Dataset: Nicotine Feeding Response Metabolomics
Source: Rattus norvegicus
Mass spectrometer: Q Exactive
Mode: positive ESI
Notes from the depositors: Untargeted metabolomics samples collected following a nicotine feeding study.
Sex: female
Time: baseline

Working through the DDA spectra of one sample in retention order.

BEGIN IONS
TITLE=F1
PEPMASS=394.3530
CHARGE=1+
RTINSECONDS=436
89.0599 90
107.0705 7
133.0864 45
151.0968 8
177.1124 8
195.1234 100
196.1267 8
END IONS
C21H48NO5+; most likely C21H44O5 as [M+NH4]+. No structure assigned. Confidence 0.98.
Candidates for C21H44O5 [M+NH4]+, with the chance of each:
2-[2-[2-(2-tridecoxyethoxy)ethoxy]ethoxy]ethanol, CCCCCCCCCCCCCOCCOCCOCCOCCO, p=0.13
2-[2-[2-(2-tridecan-7-yloxyethoxy)ethoxy]ethoxy]ethanol, CCCCCCC(CCCCCC)OCCOCCOCCOCCO, p=0.06
CCCCCCCCCCCC(C)OCCOCCOCCOCCO (in silico), p=0.04
not listed, p=0.77

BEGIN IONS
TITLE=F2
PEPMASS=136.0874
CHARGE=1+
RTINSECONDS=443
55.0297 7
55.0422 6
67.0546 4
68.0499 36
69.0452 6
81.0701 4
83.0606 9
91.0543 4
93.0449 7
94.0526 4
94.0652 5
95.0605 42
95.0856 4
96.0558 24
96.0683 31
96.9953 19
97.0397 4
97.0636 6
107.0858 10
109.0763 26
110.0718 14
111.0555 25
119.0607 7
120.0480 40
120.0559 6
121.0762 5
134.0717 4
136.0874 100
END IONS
Fragments: 109.0763 C6H9N2+, 95.0605 C5H7N2+, 68.0499 C4H6N+. Ion formula C7H10N3+; adduct and structure open. Confidence 0.94.

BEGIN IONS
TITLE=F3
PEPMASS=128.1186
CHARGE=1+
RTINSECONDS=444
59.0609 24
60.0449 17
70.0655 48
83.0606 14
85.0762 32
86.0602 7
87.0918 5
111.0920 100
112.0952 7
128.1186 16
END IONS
Peaks explained: 111.0920 C6H11N2+, 85.0762 C4H9N2+, 70.0655 C4H8N+, 59.0609 C2H7N2+. Ion formula C6H14N3+; adduct and structure open. Confidence 1.00.
Candidates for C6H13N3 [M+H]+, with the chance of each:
2-(2-methyl-4,5-dihydroimidazol-1-yl)ethanamine, CC1=NCCN1CCN, p=0.10
not listed, p=0.90
